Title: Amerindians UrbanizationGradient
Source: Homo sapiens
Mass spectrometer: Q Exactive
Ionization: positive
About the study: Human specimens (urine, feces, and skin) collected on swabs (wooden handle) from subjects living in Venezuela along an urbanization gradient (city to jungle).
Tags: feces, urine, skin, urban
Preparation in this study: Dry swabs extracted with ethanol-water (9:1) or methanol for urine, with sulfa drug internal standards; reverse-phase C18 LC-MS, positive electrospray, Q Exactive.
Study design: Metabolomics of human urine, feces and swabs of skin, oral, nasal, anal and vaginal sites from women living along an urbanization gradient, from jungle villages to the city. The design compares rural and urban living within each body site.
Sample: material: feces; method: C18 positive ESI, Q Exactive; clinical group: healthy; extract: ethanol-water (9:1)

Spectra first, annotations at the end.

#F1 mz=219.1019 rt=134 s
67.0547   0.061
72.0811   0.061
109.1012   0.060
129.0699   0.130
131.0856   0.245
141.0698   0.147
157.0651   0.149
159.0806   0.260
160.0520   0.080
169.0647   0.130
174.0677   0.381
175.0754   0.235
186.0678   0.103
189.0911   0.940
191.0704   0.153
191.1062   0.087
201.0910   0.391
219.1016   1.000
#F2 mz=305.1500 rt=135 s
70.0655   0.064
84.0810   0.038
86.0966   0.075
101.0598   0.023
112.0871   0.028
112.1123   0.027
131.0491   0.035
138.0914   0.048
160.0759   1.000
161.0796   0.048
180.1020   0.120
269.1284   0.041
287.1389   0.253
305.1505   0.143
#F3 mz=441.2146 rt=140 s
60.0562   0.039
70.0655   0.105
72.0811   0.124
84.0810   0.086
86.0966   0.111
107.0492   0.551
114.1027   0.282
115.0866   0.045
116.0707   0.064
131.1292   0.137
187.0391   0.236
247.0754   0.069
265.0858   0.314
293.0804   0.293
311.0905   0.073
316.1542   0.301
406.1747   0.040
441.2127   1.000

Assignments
F1 (219.1019): The ion is C13H15O3+.
Peak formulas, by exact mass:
- 67.0547: C5H7+
- 129.0699: C10H9+ (C3H6O3 lost)
- 131.0856: C10H11+ (C3H4O3 lost)
- 141.0698: C11H9+ (C2H6O3 lost)
- 157.0651: C11H9O+ (C2H6O2 lost)
- 159.0806: C11H11O+ (C2H4O2 lost)
- 169.0647: C12H9O+ (CH6O2 lost)
- 174.0677: C11H10O2+•
- 175.0754: C11H11O2+ (C2H4O lost)
- 186.0678: C12H10O2+•
- 189.0911: C12H13O2+ (CH2O lost)
- 191.0704: C11H11O3+ (C2H4 lost)
- 191.1062: C12H15O2+ (CO lost)
- 201.0910: C13H13O2+ (H2O lost)
- 219.1016: C13H15O3+ precursor
F2 (305.1500): Ion C16H21N2O4+, likely [M+H]+ of C16H20N2O4; structure open. Likely class: Indoles and derivatives.
Ranked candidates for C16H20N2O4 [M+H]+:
- O=C(O)CCCCC(=O)NCCc1c[nH]c2ccc(O)cc12 (in silico), p=0.20
- something else, p=0.80
Peak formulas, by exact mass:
- 70.0655: C4H8N+
- 86.0966: C5H12N+
- 138.0914: C8H12NO+
- 160.0759: C10H10NO+
- 180.1020: C10H14NO2+
- 269.1284: C16H17N2O2+ (2 H2O lost)
- 287.1389: C16H19N2O3+ (H2O lost)
- 305.1505: C16H21N2O4+ precursor
F3 (441.2146): Ion C23H29N4O5+, likely [M+H]+ of C23H28N4O5; structure open.
Peak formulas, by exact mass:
- 70.0655: C4H8N+
- 72.0811: C4H10N+
- 84.0810: C5H10N+
- 86.0966: C5H12N+
- 107.0492: C7H7O+
- 114.1027: C5H12N3+
- 115.0866: C5H11N2O+
- 116.0707: C5H10NO2+
- 131.1292: C5H15N4+
- 187.0391: C11H7O3+
- 247.0754: C17H11O2+
- 265.0858: C17H13O3+
- 293.0804: C18H13O4+
- 311.0905: C18H15O5+
- 316.1542: C18H22NO4+
- 406.1747: C23H24N3O4+ (H2O + NH3 lost)
- 441.2127: C23H29N4O5+ precursor
